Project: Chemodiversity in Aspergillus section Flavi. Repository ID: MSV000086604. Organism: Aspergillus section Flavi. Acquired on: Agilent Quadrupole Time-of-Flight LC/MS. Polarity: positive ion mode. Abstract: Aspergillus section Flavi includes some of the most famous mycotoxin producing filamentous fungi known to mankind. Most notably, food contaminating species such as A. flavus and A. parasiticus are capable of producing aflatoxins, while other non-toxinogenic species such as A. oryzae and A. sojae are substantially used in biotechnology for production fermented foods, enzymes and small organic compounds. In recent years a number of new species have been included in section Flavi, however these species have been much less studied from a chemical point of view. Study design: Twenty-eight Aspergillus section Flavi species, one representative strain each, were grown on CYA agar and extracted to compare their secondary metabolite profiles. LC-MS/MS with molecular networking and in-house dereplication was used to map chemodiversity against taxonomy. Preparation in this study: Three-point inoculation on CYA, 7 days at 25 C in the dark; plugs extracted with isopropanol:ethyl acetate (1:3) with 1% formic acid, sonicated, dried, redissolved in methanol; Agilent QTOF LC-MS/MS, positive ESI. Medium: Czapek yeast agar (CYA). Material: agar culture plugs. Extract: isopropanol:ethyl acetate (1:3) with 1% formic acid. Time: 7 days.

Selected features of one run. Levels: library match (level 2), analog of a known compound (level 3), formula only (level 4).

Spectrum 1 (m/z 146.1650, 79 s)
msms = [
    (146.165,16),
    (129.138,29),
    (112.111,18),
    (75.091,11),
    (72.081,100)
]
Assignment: Neutral formula C7H19N3 ([M+H]+); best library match spermidine, SMILES NCCCCNCCCN. Class: Organic nitrogen compounds > Organonitrogen compounds.
Peak formulas, by exact mass: 72.081 C4H10N+ from *CCCCN; 75.091 C3H11N2+; 129.138 C7H17N2+; 146.165 C7H20N3+ (precursor)

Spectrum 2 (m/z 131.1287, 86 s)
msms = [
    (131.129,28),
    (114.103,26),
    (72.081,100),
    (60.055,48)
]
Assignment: Best structure, with high confidence: Agmatine, N=C(N)NCCCCN (C5H14N4, [M+H]+). Likely class: Organonitrogen compounds. Confidence 0.95.
Peak formulas, by exact mass: 72.081 C4H10N+ from *CCCCN; 114.103 C5H12N3+; 131.129 C5H15N4+ (precursor)
Chance of each structure for C5H14N4 [M+H]+: Agmatine, N=C(N)NCCCCN (95%); none of these (5%)

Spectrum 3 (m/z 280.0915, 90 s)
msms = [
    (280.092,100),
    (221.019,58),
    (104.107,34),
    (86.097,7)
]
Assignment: Best structure, with high confidence: Glycero-3-phosphocholine, C[N+](C)(C)CCOP(=O)([O-])OCC(O)CO (C8H20NO6P, [M+Na]+). Likely class: Glycerophospholipids. Confidence 0.98.
Peak formulas, by exact mass: 86.097 C5H12N+; 104.107 C5H14NO+ choline; 221.019 C5H11NaO6P+ from *CCOP(=O)([O-])OCC(O)CO; 280.092 C8H20NNaO6P+ (precursor)
Chance of each structure for C8H20NO6P [M+Na]+: Glycero-3-phosphocholine, C[N+](C)(C)CCOP(=O)([O-])OCC(O)CO (98%); none of these (2%)

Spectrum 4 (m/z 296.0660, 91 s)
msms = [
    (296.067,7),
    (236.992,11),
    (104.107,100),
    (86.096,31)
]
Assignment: Best structure, with high confidence: Glycero-3-phosphocholine, C[N+](C)(C)CCOP(=O)([O-])OCC(O)CO (C8H20NO6P, [M+K]+). Likely class: Glycerophospholipids. Confidence 0.95.
Peak formulas, by exact mass: 86.096 C5H12N+; 104.107 C5H14NO+ choline; 236.992 C5H11KO6P+ from *CCOP(=O)([O-])OCC(O)CO; 296.067 C8H20KNO6P+ (precursor)
Chance of each structure for C8H20NO6P [M+K]+: Glycero-3-phosphocholine, C[N+](C)(C)CCOP(=O)([O-])OCC(O)CO (95%); none of these (5%)

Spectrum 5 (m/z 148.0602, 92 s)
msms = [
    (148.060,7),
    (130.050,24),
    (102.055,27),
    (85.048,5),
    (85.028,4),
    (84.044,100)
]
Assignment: Putatively glutamic acid (C5H9NO4, [M+H]+): NC(CCC(=O)O)C(=O)O. (Carboxylic acids and derivatives).
Peak formulas, by exact mass: 84.044 C4H6NO+; 85.028 C4H5O2+; 102.055 C4H8NO2+; 130.050 C5H8NO3+; 148.060 C5H10NO4+ (precursor)

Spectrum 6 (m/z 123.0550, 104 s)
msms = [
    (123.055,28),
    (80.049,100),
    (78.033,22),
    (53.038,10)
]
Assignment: Putatively Nicotinamide (C6H6N2O, [M+H]+): N=C(O)c1cccnc1. Belongs to Organoheterocyclic compounds / Pyridines and derivatives.
Peak formulas, by exact mass: 53.038 C4H5+; 78.033 C5H4N+; 80.049 C5H6N+; 123.055 C6H7N2O+ (precursor)

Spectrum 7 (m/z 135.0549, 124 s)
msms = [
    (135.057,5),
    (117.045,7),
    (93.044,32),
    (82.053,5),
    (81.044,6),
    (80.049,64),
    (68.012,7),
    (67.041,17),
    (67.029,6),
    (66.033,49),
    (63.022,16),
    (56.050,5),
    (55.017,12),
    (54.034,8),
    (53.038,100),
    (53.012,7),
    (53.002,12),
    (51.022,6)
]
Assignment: The ion is C7H7N2O+. Confidence 0.98.
Peak formulas, by exact mass: 53.002 C3HO+; 53.012 C2HN2+; 53.038 C4H5+; 54.034 C3H4N+; 55.017 C3H3O+; 63.022 C5H3+; 66.033 C4H4N+; 67.029 C3H3N2+; 68.012 C3H2NO+; 80.049 C5H6N+; 81.044 C4H5N2+; 93.044 C5H5N2+; 117.045 C7H5N2+

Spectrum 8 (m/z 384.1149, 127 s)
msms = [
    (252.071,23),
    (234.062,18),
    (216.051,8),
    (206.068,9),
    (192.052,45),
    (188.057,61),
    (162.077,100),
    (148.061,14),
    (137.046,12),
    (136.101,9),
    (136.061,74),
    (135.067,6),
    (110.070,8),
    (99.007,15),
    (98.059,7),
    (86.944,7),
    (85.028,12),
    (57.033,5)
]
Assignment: Tentative: S-N6-succinyladenosine (C14H17N5O8, [M+H]+), O=C(O)C(CC(=O)O)Nc1ncnc2c1ncn2C1OC(CO)C(O)C1O, or a close isomer. (Purine nucleosides).
Peak formulas, by exact mass: 85.028 C4H5O2+; 99.007 C4H3O3+; 135.067 C6H7N4+; 136.061 C5H6N5+; 137.046 C5H5N4O+; 162.077 C7H8N5+; 188.057 C8H6N5O+; 192.052 C9H8N2O3+•; 216.051 C9H6N5O2+
